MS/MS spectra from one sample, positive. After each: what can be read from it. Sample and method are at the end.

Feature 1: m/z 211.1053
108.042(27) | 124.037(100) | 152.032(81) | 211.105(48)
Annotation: Ion C8H16N2NaO3+, likely [M+Na]+ of C8H16N2O3; structure open. Class: Carboxylic acids and derivatives. (p = 0.96). Eluted at 0.4 min.
Peak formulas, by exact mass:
  m/z 211.105 C8H16N2NaO3+ (precursor)
  m/z 152.032 C5H7NNaO3+ loss of C3H9N
  m/z 124.037 C4H7NNaO2+ loss of C4H9NO
  m/z 108.042 C4H7NNaO+
Chance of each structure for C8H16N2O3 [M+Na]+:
  DIBOA tetrahexose, C[N+](C)(C)C(CCC(N)=O)C(=O)[O-] (0.25)
  not listed (0.75)

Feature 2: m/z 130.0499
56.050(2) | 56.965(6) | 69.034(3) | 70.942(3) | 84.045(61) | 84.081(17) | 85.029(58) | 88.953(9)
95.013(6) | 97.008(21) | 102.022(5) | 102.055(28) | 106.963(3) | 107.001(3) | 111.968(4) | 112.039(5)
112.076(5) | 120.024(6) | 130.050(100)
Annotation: Ion formula C5H8NO3+; adduct and structure open. (p = 1.00). Eluted at 0.4 min.
Peak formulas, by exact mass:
  m/z 130.050 C5H8NO3+ (precursor)
  m/z 112.039 C5H6NO2+ loss of H2O
  m/z 102.055 C4H8NO2+ loss of CO
  m/z 95.013 C5H3O2+ loss of H2O + NH3
  m/z 85.029 C4H5O2+ loss of CH3NO
  m/z 84.045 C4H6NO+ loss of CH2O2
  m/z 69.034 C4H5O+ loss of CH3NO2
  m/z 56.050 C3H6N+ loss of C2H2O3

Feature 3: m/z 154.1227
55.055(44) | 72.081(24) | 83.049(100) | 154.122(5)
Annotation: Ion formula C9H16NO+; adduct and structure open. (p = 1.00). Eluted at 3.3 min.
Peak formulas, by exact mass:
  m/z 154.122 C9H16NO+ (precursor)
  m/z 83.049 C5H7O+ loss of C4H9N
  m/z 72.081 C4H10N+ loss of C5H6O
  m/z 55.055 C4H7+ loss of C5H9NO

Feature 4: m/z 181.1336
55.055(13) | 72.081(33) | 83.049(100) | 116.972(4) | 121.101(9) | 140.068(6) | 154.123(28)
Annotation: Ion formula C10H17N2O+; adduct and structure open. (p = 1.00). Eluted at 3.4 min.
Peak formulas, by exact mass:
  m/z 154.123 C9H16NO+ loss of HCN
  m/z 121.101 C9H13+ loss of CH4N2O
  m/z 83.049 C5H7O+ loss of C5H10N2
  m/z 72.081 C4H10N+
  m/z 55.055 C4H7+

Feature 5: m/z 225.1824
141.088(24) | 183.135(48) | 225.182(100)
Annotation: Ion C10H21N6+, likely [M+H]+ of C10H20N6; structure open. Class: Triazines. (p = 0.99). Eluted at 3.5 min.
Peak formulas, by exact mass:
  m/z 225.182 C10H21N6+ (precursor)
  m/z 183.135 C7H15N6+ loss of C3H6
Chance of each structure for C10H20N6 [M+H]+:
  CNc1nc(NC(C)C)nc(NC(C)C)n1 (0.47)
  CCNc1nc(NCC)nc(NC(C)C)n1 (0.12)
  not listed (0.41)

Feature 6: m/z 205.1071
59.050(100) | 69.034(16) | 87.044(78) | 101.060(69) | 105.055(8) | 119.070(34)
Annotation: Ion C9H17O5+, likely [M+H]+ of C9H16O5; structure open. (p = 0.98). Eluted at 3.7 min.
Peak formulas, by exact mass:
  m/z 119.070 C5H11O3+ loss of C4H6O2
  m/z 105.055 C4H9O3+
  m/z 101.060 C5H9O2+
  m/z 87.044 C4H7O2+
  m/z 69.034 C4H5O+
  m/z 59.050 C3H7O+
Chance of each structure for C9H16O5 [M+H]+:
  [(2R)-4-methoxy-4-oxobutan-2-yl] (3R)-3-hydroxybutanoate, COC(=O)CC(C)OC(=O)CC(C)O (in silico) (0.11)
  not listed (0.89)

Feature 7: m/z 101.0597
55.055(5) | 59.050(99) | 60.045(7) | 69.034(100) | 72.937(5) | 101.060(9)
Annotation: Ion formula C5H9O2+; adduct and structure open. (p = 0.99). Eluted at 3.7 min.
Peak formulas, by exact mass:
  m/z 101.060 C5H9O2+ (precursor)
  m/z 69.034 C4H5O+ loss of CH4O
  m/z 59.050 C3H7O+ loss of C2H2O
  m/z 55.055 C4H7+ loss of CH2O2

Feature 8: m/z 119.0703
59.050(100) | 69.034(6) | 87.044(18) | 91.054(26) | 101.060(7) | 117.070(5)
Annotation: Ion C5H11O3+, likely [M+H]+ of C5H10O3; structure open. (p = 0.99). Eluted at 3.8 min.
Peak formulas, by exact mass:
  m/z 101.060 C5H9O2+ loss of H2O
  m/z 87.044 C4H7O2+ loss of CH4O
  m/z 69.034 C4H5O+ loss of CH6O2
  m/z 59.050 C3H7O+ loss of C2H4O2
Chance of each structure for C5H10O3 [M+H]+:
  COC(=O)CC(C)O (0.12)
  3-hydroxypentanoic acid, CCC(O)CC(=O)O (0.10)
  3-methoxybutanoic acid, COC(C)CC(=O)O (0.05)
  not listed (0.73)

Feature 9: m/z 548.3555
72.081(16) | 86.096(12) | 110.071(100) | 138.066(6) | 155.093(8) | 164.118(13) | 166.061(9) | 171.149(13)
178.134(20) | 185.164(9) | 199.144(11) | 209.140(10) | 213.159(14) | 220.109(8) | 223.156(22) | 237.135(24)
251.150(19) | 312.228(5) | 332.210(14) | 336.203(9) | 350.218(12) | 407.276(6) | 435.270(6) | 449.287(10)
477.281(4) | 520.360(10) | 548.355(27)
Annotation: Ion C27H46N7O5+, likely [M+H]+ of C27H45N7O5; structure open. Class: Carboxylic acids and derivatives. (p = 0.99). Eluted at 3.8 min.
Peak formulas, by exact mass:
  m/z 548.355 C27H46N7O5+ (precursor)
  m/z 520.360 C26H46N7O4+ loss of CO
  m/z 477.281 C23H37N6O5+ loss of C4H9N
  m/z 449.287 C22H37N6O4+ loss of C5H9NO
  m/z 407.276 C20H35N6O3+
  m/z 350.218 C17H28N5O3+
  m/z 336.203 C16H26N5O3+
  m/z 332.210 C19H28N2O3+•
  m/z 312.228 C16H30N3O3+
  m/z 251.150 C12H19N4O2+
  m/z 237.135 C11H17N4O2+
  m/z 223.156 C11H19N4O+
  m/z 220.109 C11H14N3O2+
  m/z 213.159 C11H21N2O2+
  m/z 209.140 C10H17N4O+
  m/z 199.144 C10H19N2O2+
  m/z 185.164 C10H21N2O+
  m/z 178.134 C10H16N3+
  m/z 171.149 C9H19N2O+
  m/z 166.061 C7H8N3O2+
  m/z 164.118 C9H14N3+
  m/z 155.093 C6H11N4O+
  m/z 138.066 C6H8N3O+
  m/z 110.071 C5H8N3+
  m/z 86.096 C5H12N+
  m/z 72.081 C4H10N+
Chance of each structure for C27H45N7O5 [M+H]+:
  CC(C)CC1NC(=O)C(C(C)C)NC(=O)C(C(C)C)NC(=O)C(C(C)C)NC(=O)C(Cc2cnc[nH]2)NC1=O (in silico) (0.06)
  CC(C)CC1NC(=O)C(Cc2cnc[nH]2)NC(=O)C(C(C)C)NC(=O)C(C(C)C)NC(=O)C(C(C)C)NC1=O (in silico) (0.05)
  CCC(C)C1NC(=O)C(Cc2cnc[nH]2)NC(=O)C(C(C)C)NC(=O)C(C(C)C)NC(=O)C(C(C)C)NC1=O (in silico) (0.03)
  not listed (0.86)

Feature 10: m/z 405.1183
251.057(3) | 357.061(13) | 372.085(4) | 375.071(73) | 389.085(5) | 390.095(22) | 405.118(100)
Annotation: Ion C20H21O9+, likely [M+H]+ of C20H20O9; structure open. Class: Flavonoids. (p = 0.98). Eluted at 4.0 min.
Peak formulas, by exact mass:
  m/z 405.118 C20H21O9+ (precursor)
  m/z 390.095 C19H18O9+•
  m/z 375.071 C18H15O9+ loss of C2H6
  m/z 357.061 C18H13O8+ loss of C2H8O

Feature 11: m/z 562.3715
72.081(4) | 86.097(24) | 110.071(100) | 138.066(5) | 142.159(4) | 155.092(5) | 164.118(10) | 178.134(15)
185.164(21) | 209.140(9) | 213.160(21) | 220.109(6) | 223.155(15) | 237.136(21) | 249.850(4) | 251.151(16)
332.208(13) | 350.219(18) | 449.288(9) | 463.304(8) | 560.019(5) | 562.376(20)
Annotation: Ion C28H48N7O5+, likely [M+H]+ of C28H47N7O5; structure open. Class: Carboxylic acids and derivatives. (p = 0.91). Eluted at 4.1 min.
Peak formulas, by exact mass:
  m/z 562.376 C28H48N7O5+ (precursor)
  m/z 463.304 C23H39N6O4+ loss of C5H9NO
  m/z 449.288 C22H37N6O4+
  m/z 350.219 C17H28N5O3+
  m/z 332.208 C17H26N5O2+
  m/z 251.151 C12H19N4O2+
  m/z 237.136 C13H19NO3+•
  m/z 223.155 C11H19N4O+
  m/z 213.160 C11H21N2O2+
  m/z 209.140 C10H17N4O+
  m/z 185.164 C10H21N2O+
  m/z 178.134 C10H16N3+
  m/z 164.118 C9H14N3+
  m/z 155.092 C6H11N4O+
  m/z 142.159 C9H20N+
  m/z 138.066 C6H8N3O+
  m/z 110.071 C5H8N3+
  m/z 86.097 C5H12N+
  m/z 72.081 C4H10N+

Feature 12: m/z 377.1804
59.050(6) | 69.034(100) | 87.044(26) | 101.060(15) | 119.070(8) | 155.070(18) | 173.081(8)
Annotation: Ion formula C17H29O9+; adduct and structure open. Class: Carboxylic acids and derivatives. (p = 0.98). Eluted at 4.4 min.
Peak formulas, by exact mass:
  m/z 173.081 C8H13O4+
  m/z 155.070 C8H11O3+
  m/z 119.070 C5H11O3+
  m/z 101.060 C5H9O2+
  m/z 87.044 C4H7O2+
  m/z 69.034 C4H5O+
  m/z 59.050 C3H7O+

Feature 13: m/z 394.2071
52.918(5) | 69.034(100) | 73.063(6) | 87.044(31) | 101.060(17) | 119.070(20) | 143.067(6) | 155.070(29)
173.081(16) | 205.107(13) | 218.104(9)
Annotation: Ion C17H32NO9+, likely [M+NH4]+ of C17H28O9; structure open. Class: Carboxylic acids and derivatives. (p = 0.95). Eluted at 4.4 min.
Peak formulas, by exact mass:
  m/z 205.107 C9H17O5+
  m/z 173.081 C8H13O4+
  m/z 155.070 C8H11O3+
  m/z 119.070 C5H11O3+
  m/z 101.060 C5H9O2+
  m/z 87.044 C4H7O2+
  m/z 69.034 C4H5O+
Chance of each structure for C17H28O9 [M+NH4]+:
  COC(=O)CC(C)OC(=O)CC(C)OC(=O)CC(C)OC(=O)CC(C)O (in silico) (0.18)
  not listed (0.82)

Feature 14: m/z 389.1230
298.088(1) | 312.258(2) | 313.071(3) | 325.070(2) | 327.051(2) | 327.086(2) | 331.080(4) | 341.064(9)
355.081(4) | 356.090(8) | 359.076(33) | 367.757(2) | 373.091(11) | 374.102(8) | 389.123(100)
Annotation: [M+H]+ of C20H20O8: Artemetin, COc1ccc(-c2oc3cc(OC)c(OC)c(O)c3c(=O)c2OC)cc1OC, or an isomer much like it. (p = 0.96). Eluted at 4.4 min.
Peak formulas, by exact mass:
  m/z 389.123 C20H21O8+ (precursor)
  m/z 373.091 C19H17O8+ loss of CH4
  m/z 359.076 C18H15O8+ loss of C2H6
  m/z 355.081 C19H15O7+ loss of CH6O
  m/z 331.080 C17H15O7+ loss of C3H6O
  m/z 327.086 C18H15O6+ loss of C2H6O2
  m/z 325.070 C18H13O6+ loss of C2H8O2
  m/z 313.071 C17H13O6+ loss of C3H8O2
Chance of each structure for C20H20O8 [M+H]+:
  Artemetin, COc1ccc(-c2oc3cc(OC)c(OC)c(O)c3c(=O)c2OC)cc1OC (0.12)
  not listed (0.88)

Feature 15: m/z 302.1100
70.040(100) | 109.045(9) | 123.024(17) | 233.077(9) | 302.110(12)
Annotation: flutriafol, OC(Cn1cncn1)(c1ccc(F)cc1)c1ccccc1F; C16H13F2N3O, [M+H]+. No standard was run. Class: Benzene and substituted derivatives. (p = 1.00). Eluted at 4.5 min.
Peak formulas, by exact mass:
  m/z 302.110 C16H14F2N3O+ (precursor)
  m/z 233.077 C14H11F2O+ from *CC(O)(c1ccc(F)cc1)c1ccccc1F
  m/z 123.024 C7H4FO+
  m/z 109.045 C7H6F+ fluorobenzyl
Chance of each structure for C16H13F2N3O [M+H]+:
  flutriafol, OC(Cn1cncn1)(c1ccc(F)cc1)c1ccccc1F (1.00)
  not listed (0.00)

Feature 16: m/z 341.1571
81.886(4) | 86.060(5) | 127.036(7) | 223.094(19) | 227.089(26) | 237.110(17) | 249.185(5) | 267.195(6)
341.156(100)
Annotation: Ion formula C15H26NaO7+; adduct and structure open. (p = 0.95). Eluted at 4.6 min.
Peak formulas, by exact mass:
  m/z 341.156 C15H26NaO7+ (precursor)
  m/z 237.110 C11H18NaO4+
  m/z 227.089 C9H16NaO5+
  m/z 223.094 C10H16NaO4+
  m/z 127.036 C4H8NaO3+

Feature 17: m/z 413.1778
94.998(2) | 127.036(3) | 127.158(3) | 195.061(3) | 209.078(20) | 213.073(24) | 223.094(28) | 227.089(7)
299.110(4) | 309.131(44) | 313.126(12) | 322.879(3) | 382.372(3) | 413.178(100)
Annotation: Ion C18H30NaO9+, likely [M+Na]+ of C18H30O9; structure open. (p = 0.99). Eluted at 4.7 min.
Peak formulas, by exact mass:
  m/z 413.178 C18H30NaO9+ (precursor)
  m/z 313.126 C13H22NaO7+
  m/z 309.131 C14H22NaO6+
  m/z 299.110 C12H20NaO7+
  m/z 227.089 C9H16NaO5+
  m/z 223.094 C10H16NaO4+
  m/z 213.073 C8H14NaO5+
  m/z 209.078 C9H14NaO4+
  m/z 127.036 C4H8NaO3+
  m/z 94.998 CH3O5+
Chance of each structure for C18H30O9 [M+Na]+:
  CCOC(=O)CC(C)OC(=O)CC(C)OC(=O)CC(C)OC(=O)CC(C)O (in silico) (0.19)
  not listed (0.81)

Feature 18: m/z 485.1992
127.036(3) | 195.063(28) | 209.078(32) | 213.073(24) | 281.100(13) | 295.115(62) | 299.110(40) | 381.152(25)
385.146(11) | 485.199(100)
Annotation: Ion C21H34NaO11+, likely [M+Na]+ of C21H34O11; structure open. Class: Carboxylic acids and derivatives. (p = 1.00). Eluted at 4.9 min.
Peak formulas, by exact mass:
  m/z 485.199 C21H34NaO11+ (precursor)
  m/z 385.146 C16H26NaO9+
  m/z 381.152 C17H26NaO8+
  m/z 299.110 C12H20NaO7+
  m/z 295.115 C13H20NaO6+
  m/z 281.100 C12H18NaO6+
  m/z 213.073 C8H14NaO5+
  m/z 209.078 C9H14NaO4+
  m/z 195.063 C8H12NaO4+
  m/z 127.036 C4H8NaO3+
Chance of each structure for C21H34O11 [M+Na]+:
  COC(=O)CC(C)OC(=O)CC(C)OC(=O)CC(C)OC(=O)CC(C)OC(=O)CC(C)O (in silico) (0.23)
  not listed (0.77)

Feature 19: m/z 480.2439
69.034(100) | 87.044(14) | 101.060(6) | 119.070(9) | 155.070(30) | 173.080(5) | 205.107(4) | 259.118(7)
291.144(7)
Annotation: Ion C21H38NO11+, likely [M+NH4]+ of C21H34O11; structure open. Class: Carboxylic acids and derivatives. (p = 0.99). Eluted at 4.9 min.
Peak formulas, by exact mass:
  m/z 291.144 C13H23O7+
  m/z 259.118 C12H19O6+
  m/z 205.107 C9H17O5+
  m/z 173.080 C8H13O4+
  m/z 155.070 C8H11O3+
  m/z 119.070 C5H11O3+
  m/z 101.060 C5H9O2+
  m/z 87.044 C4H7O2+
  m/z 69.034 C4H5O+
Chance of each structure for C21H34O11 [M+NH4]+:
  COC(=O)CC(C)OC(=O)CC(C)OC(=O)CC(C)OC(=O)CC(C)OC(=O)CC(C)O (in silico) (0.20)
  not listed (0.80)

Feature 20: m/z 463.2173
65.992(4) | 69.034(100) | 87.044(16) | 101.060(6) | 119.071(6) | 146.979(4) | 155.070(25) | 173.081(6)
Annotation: Ion formula C21H35O11+; adduct and structure open. Class: Carboxylic acids and derivatives. (p = 0.99). Eluted at 4.9 min.
Peak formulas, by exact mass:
  m/z 173.081 C8H13O4+
  m/z 155.070 C8H11O3+
  m/z 119.071 C5H11O3+
  m/z 101.060 C5H9O2+
  m/z 87.044 C4H7O2+
  m/z 69.034 C4H5O+

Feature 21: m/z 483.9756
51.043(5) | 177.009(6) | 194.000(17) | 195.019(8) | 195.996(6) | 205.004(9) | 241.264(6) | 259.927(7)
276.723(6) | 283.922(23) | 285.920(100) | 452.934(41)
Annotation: Not annotated. Eluted at 5.0 min.

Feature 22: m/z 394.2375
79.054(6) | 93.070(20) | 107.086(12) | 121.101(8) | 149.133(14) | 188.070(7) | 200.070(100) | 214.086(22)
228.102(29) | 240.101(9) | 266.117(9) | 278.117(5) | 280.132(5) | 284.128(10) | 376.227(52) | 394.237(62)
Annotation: Ion formula C25H32NO3+; adduct and structure open. (p = 1.00). Eluted at 5.2 min.
Peak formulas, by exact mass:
  m/z 394.237 C25H32NO3+ (precursor)
  m/z 376.227 C25H30NO2+ loss of H2O
  m/z 284.128 C17H18NO3+
  m/z 280.132 C18H18NO2+
  m/z 278.117 C18H16NO2+
  m/z 266.117 C17H16NO2+
  m/z 240.101 C15H14NO2+
  m/z 228.102 C14H14NO2+
  m/z 214.086 C13H12NO2+
  m/z 200.070 C12H10NO2+
  m/z 188.070 C11H10NO2+
  m/z 149.133 C11H17+
  m/z 121.101 C9H13+
  m/z 107.086 C8H11+
  m/z 93.070 C7H9+
  m/z 79.054 C6H7+

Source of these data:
Source given for the study: environmental samples
MS platform: Q Exactive
Sample: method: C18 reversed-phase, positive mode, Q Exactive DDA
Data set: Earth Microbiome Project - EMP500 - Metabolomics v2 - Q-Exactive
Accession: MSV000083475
